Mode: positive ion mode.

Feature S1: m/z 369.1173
strong (>30%): 177.0544 [C10H9O3+ (loss of C7H12O6)] 89.0380 [C7H5+] 145.0282 [C9H5O2+] 117.0331 [C8H5O+]
medium (5-30%): 149.0596 [C9H9O2+] 134.0359 78.0458
weak (<5%): 63.0225 106.0408
Result: 3-O-Feruloylquinic acid, C17H20O9, [M+H]+, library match (level 2). SMILES COc1cc(C=CC(=O)OC2CC(O)(C(=O)O)CC(O)C2O)ccc1O Alternative with the same formula: 4-Feruloylquinic acid (COc1cc(C=CC(=O)OC2C(O)CC(O)(C(=O)O)CC2O)ccc1O). (Organooxygen compounds).

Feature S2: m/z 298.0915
strong (>30%): 91.0537 [C7H7+] 55.9342 136.0755 [C8H10NO+ (loss of C5H6O6)] 88.0387 [C3H6NO2+] 57.9345 234.0757 [C12H12NO4+ (loss of CH2O2 + H2O)] 136.0617
Result: C13H16NO7+; most likely C13H15NO7 as [M+H]+. No structure assigned. Class: Carboxylic acids and derivatives.
Structure candidates for C13H15NO7 [M+H]+, most likely first: 14% O=C(O)CC(O)C(=O)NC(Cc1ccc(O)cc1)C(=O)O; 9% O=C(O)CC(NC(Cc1ccc(O)cc1)C(=O)O)C(=O)O; 77% not listed

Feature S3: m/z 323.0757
strong (>30%): 147.0439 [C9H7O2+ (loss of C6H8O6)] 91.0537 [C7H7+] 119.0489 [C8H7O+]
medium (5-30%): 65.0382 [C5H5+]
weak (<5%): 51.9398
Result: The ion is C15H15O8+.
Structure candidates for C15H14O8 [M+H]+, most likely first: 8% O=C(C=Cc1ccc(O)cc1)OC1=C(O)C(C(O)CO)OC1=O; 5% O=C(C=Cc1ccc(O)cc1)OC1=C(O)C(=O)OC1C(O)CO; 87% not listed

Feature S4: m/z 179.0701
strong (>30%): 91.0537 [C7H7+ (loss of C3H4O3)] 65.0381 [C5H5+ (loss of C5H6O3)] 119.0489 [C8H7O+ (loss of C2H4O2)] 147.0439 [C9H7O2+ (loss of CH4O)] 95.0486 [C6H7O+ (loss of C4H4O2)] 105.0331 [C7H5O+ (loss of C3H6O2)]
medium (5-30%): 51.0228 [C4H3+ (loss of C6H8O3)] 79.0536 [C6H7+ (loss of C4H4O3)] 151.0581 105.0443 105.0695 [C8H9+ (loss of C2H2O3)] 53.0384 [C4H5+ (loss of C6H6O3)] 77.0379 [C6H5+ (loss of C4H6O3)] 50.0150 [C4H2+•] 57.0332 [C3H5O+ (loss of C7H6O2)] 63.0225 [C5H3+ (loss of C5H8O3)] 133.1009 96.0519 55.0176 [C3H3O+ (loss of C7H8O2)] 89.0380 [C7H5+ (loss of C3H6O3)] 67.0538 [C5H7+ (loss of C5H4O3)] 136.0347 137.0596 [C8H9O2+ (loss of C2H2O)] 137.0960 123.0633 93.0694 [C7H9+ (loss of C3H2O3)] 52.0306 75.0224 119.0853 107.0850 [C8H11+ (loss of C2O3)] 123.0438 [C7H7O2+ (loss of C3H4O)] 53.0020 [C3HO+ (loss of C7H10O2)]
Result: The ion is C10H11O3+.

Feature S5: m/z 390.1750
strong (>30%): 165.0908 [C10H13O2+] 193.0857 [C11H13O3+ (loss of C6H15NO6)]
medium (5-30%): 211.0962 [C11H15O4+ (loss of C6H13NO5)] 85.0278 [C4H5O2+] 137.0959 [C9H13O+] 119.0852 [C9H11+] 67.0537 [C5H7+] 109.1007 [C8H13+]
weak (<5%): 69.0330 [C4H5O+] 147.0802 122.0723 91.0536 97.0279
Result: C17H28NO9+; most likely C17H24O9 as [M+NH4]+. No structure assigned. Class: Organooxygen compounds.

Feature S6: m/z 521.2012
strong (>30%): 131.0489 [C9H7O+] 103.0537 [C8H7+] 163.0751 [C10H11O2+]
medium (5-30%): 161.0595 [C10H9O2+]
weak (<5%): 105.0695 [C8H9+] 137.0595 133.0646
Result: The ion is C26H33O11+.

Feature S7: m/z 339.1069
strong (>30%): 177.0544 [C10H9O3+ (loss of C6H10O5)] 89.0380 [C7H5+] 117.0331 [C8H5O+] 145.0282 [C9H5O2+ (loss of C7H14O6)]
medium (5-30%): 97.0279 [C5H5O2+] 149.0597 [C9H9O2+ (loss of C7H10O6)] 56.9645 81.0329 [C5H5O+] 307.0962 69.0330 [C4H5O+] 134.0360 78.0457 91.0537 [C7H7+] 85.0279 [C4H5O2+] 53.0385 [C4H5+] 95.0486 [C6H7O+] 109.0282 [C6H5O2+]
Result: The ion is C16H19O8+. Class: Cinnamic acids and derivatives.

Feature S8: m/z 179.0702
strong (>30%): 65.0381 [C5H5+ (loss of C5H6O3)] 91.0537 [C7H7+ (loss of C3H4O3)] 119.0489 [C8H7O+ (loss of C2H4O2)] 147.0439 [C9H7O2+ (loss of CH4O)] 151.0388 [C8H7O3+ (loss of C2H4)] 95.0486 [C6H7O+ (loss of C4H4O2)] 55.0176 [C3H3O+ (loss of C7H8O2)] 79.0536 [C6H7+ (loss of C4H4O3)] 89.0380 [C7H5+ (loss of C3H6O3)]
medium (5-30%): 51.0228 [C4H3+ (loss of C6H8O3)] 63.0225 [C5H3+ (loss of C5H8O3)] 105.0695 [C8H9+ (loss of C2H2O3)] 151.0496 61.9274 107.0488 [C7H7O+ (loss of C3H4O2)] 50.0150 [C4H2+•] 59.9299 52.0306 105.0443 60.9302 118.0410 [C8H6O+•] 53.0384 [C4H5+ (loss of C6H6O3)] 133.0647 [C9H9O+ (loss of CH2O2)] 146.0361 [C9H6O2+•] 161.0594 [C10H9O2+ (loss of H2O)] 137.0595 [C8H9O2+ (loss of C2H2O)] 77.0379 [C6H5+ (loss of C4H6O3)] 53.0020 [C3HO+ (loss of C7H10O2)] 108.0200 136.0519 53.9388 67.0538 [C5H7+ (loss of C5H4O3)] 103.0538 [C8H7+ (loss of C2H4O3)]
Result: The ion is C10H11O3+.

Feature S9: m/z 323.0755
strong (>30%): 147.0439 [C9H7O2+ (loss of C6H8O6)] 91.0537 [C7H7+] 119.0489 [C8H7O+]
medium (5-30%): 65.0382 [C5H5+]
Result: The ion is C15H15O8+.
Structure candidates for C15H14O8 [M+H]+, most likely first: 8% O=C(C=Cc1ccc(O)cc1)OC1=C(O)C(C(O)CO)OC1=O; 5% O=C(C=Cc1ccc(O)cc1)OC1=C(O)C(=O)OC1C(O)CO; 87% not listed

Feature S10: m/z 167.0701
strong (>30%): 121.0281 [C7H5O2+ (loss of C2H6O)] 57.9345 65.0381 [C5H5+ (loss of C4H6O3)]
medium (5-30%): 58.9423 75.9447 110.0359 [C6H6O2+•] 104.9478 55.9342 95.0486 [C6H7O+ (loss of C3H4O2)] 111.0437 [C6H7O2+ (loss of C3H4O)] 63.0225 [C5H3+ (loss of C4H8O3)] 84.9592 51.0228 [C4H3+ (loss of C5H8O3)] 106.9633 91.0538 [C7H7+ (loss of C2H4O3)] 93.9555 91.9399 79.0537 [C6H7+ (loss of C3H4O3)] 53.0021 [C3HO+ (loss of C6H10O2)] 56.9645
weak (<5%): 53.0384 [C4H5+ (loss of C5H6O3)] 72.9367 138.9532 92.9476 121.0647 122.9584 149.0597 97.0072
Result: C9H11O3+; most likely C9H10O3 as [M+H]+. No structure assigned.
Structure candidates for C9H10O3 [M+H]+, most likely first: 27% Ethyl salicylate, CCOC(=O)c1ccccc1O; 16% 2-Ethoxybenzoic acid, CCOc1ccccc1C(=O)O; 57% not listed

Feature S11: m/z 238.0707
strong (>30%): 106.0648 [C7H8N+ (loss of C4H4O5)] 79.0536 [C6H7+ (loss of C5H5NO5)] 95.0487 [C6H7O+ (loss of C5H5NO4)]
medium (5-30%): 91.0569 91.0537 [C7H7+ (loss of C4H5NO5)] 224.0635 135.0439 [C8H7O2+ (loss of C3H5NO3)] 65.0382 [C5H5+ (loss of C6H7NO5)] 55.9342 107.0486 [C7H7O+ (loss of C4H5NO4)] 147.0442 [C9H7O2+ (loss of C2H5NO3)] 132.0442 [C8H6NO+ (loss of C3H6O4)] 92.0565 105.0445
Result: C11H12NO5+; most likely C11H11NO5 as [M+H]+. No structure assigned. Class: Carboxylic acids and derivatives.
Structure candidates for C11H11NO5 [M+H]+, most likely first: 12% 3-[[carboxy(phenyl)methyl]amino]-3-oxopropanoic acid, O=C(O)CC(=O)NC(C(=O)O)c1ccccc1; 88% not listed

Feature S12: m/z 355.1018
strong (>30%): 163.0388 [C9H7O3+ (loss of C7H12O6)] 89.0380 [C7H5+] 135.0438 [C8H7O2+]
medium (5-30%): 117.0331 [C8H5O+] 145.0283 [C9H5O2+] 95.0487 [C6H7O+] 79.0536 [C6H7+] 107.0487 [C7H7O+]
weak (<5%): 63.0225 [C5H3+]
Result: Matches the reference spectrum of Chlorogenic Acid. Formula C16H18O9, ion [M+H]+, structure O=C(C=Cc1ccc(O)c(O)c1)OC1CC(O)(C(=O)O)CC(O)C1O. Could also be Cryptochlorogenic acid (O=C(C=Cc1ccc(O)c(O)c1)OC1C(O)CC(O)(C(=O)O)CC1O).

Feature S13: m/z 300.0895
strong (>30%): 179.0701 [C10H11O3+ (loss of C3H7NO2S)] 147.0441 [C9H7O2+ (loss of C4H11NO3S)] 55.0176 [C3H3O+] 119.0489 [C8H7O+ (loss of C5H11NO4S)] 70.0646 [C4H8N+] 91.0537 [C7H7+] 211.0423 [C10H11O3S+ (loss of C3H7NO2)] 136.0620
Result: C13H18NO5S+; most likely C13H17NO5S as [M+H]+. No structure assigned.
Structure candidates for C13H17NO5S [M+H]+, most likely first: 16% COc1cc(C(=O)CCSCC(N)C(=O)O)ccc1O (in silico); 84% not listed

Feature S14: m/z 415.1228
strong (>30%): 147.0439 [C9H7O2+]
medium (5-30%): 119.0489 [C8H7O+] 91.0537 [C7H7+]
weak (<5%): 65.0381
Result: The ion is C18H23O11+.

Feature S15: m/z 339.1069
strong (>30%): 177.0544 [C10H9O3+ (loss of C6H10O5)] 89.0380 [C7H5+] 117.0331 [C8H5O+] 145.0282 [C9H5O2+ (loss of C7H14O6)]
medium (5-30%): 163.0388 [C9H7O3+ (loss of C7H12O5)] 81.0329 [C5H5O+] 149.0596 [C9H9O2+ (loss of C7H10O6)] 78.0458 135.0437 [C8H7O2+] 134.0362 63.0225 [C5H3+] 69.0329 [C4H5O+] 91.0539 [C7H7+] 56.9647
Result: The ion is C16H19O8+. Class: Cinnamic acids and derivatives.

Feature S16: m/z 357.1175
strong (>30%): 177.0544 [C10H9O3+ (loss of C6H12O6)] 89.0380 [C7H5+] 137.0597 [C8H9O2+] 145.0283 [C9H5O2+] 117.0332 [C8H5O+]
medium (5-30%): 203.0701 [C12H11O3+ (loss of C4H10O6)] 91.0537 [C7H7+] 215.0700 [C13H11O3+ (loss of C3H10O6)] 115.0539 [C9H7+] 149.0597 [C9H9O2+] 189.0698 [C15H9+ (loss of CH12O9)] 94.0407 [C6H6O+•] 55.0176 [C3H3O+] 95.0485 [C6H7O+] 307.0959 165.0697 [C13H9+ (loss of C3H12O9)] 277.0851
Result: C16H21O9+; most likely C16H20O9 as [M+H]+. No structure assigned.
Structure candidates for C16H20O9 [M+H]+, most likely first: 22% feruloyl glucose, COc1cc(C=CC(=O)C(=O)C(O)C(O)C(O)C(O)CO)ccc1O; 6% COc1cc(C=CC(=O)C(O)(C(O)CO)C(O)C(O)C=O)ccc1O; 4% Feruloyl Hexoside, COc1cc(C=CC(=O)OC2OC(CO)C(O)C(O)C2O)ccc1O; 3% COc1cc(C=CC(=O)C(O)C2OC(O)C(O)C(O)C2O)ccc1O; 65% not listed

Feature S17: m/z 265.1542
strong (>30%): 177.0544 [C10H9O3+ feruloyl acylium] 89.0380 [C7H5+ (loss of C7H16N2O3)] 117.0332 [C8H5O+ (loss of C6H16N2O2)] 145.0283 [C9H5O2+ (loss of C5H16N2O)]
medium (5-30%): 63.0225 [C5H3+] 78.0458 [C6H6+•] 149.0596 [C9H9O2+ (loss of C5H12N2O)] 72.0802 [C4H10N+ (loss of C10H11NO3)] 134.0361
weak (<5%): 95.0486 [C6H7O+ (loss of C8H14N2O2)] 106.0409 105.0331 [C7H5O+ (loss of C7H16N2O2)] 248.1278 [C14H18NO3+ (loss of NH3)]
Result: C14H20N2O3, seen as [M+H]+. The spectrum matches Feruloylputrescine, COc1cc(C=CC(=O)NCCCCN)ccc1O (MSI level 2). Isomers are not excluded. Compound class: Phenylpropanoids and polyketides > Cinnamic acids and derivatives.

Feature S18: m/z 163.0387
strong (>30%): 89.0380 [C7H5+ (loss of C2H2O3)] 63.0225 [C5H3+ (loss of C4H4O3)] 55.9342 135.0438 [C8H7O2+ (loss of CO)] 117.0332 [C8H5O+ (loss of CH2O2)]
medium (5-30%): 62.0147 72.9365 95.0486 56.9420 103.0538 90.9472 79.0536 [C6H7+ (loss of C3O3)] 107.0487 [C7H7O+ (loss of C2O2)] 51.0228 [C4H3+ (loss of C5H4O3)] 61.0069 145.0283 [C9H5O2+ (loss of H2O)] 105.0443
weak (<5%): 163.0388 [C9H7O3+ (precursor)] 54.9373 50.0150 123.9452 53.0384 77.0379 53.0020 131.0490 135.9563
Result: The ion is C9H7O3+. Possibly formed in the source. May be an in-source fragment of S12.
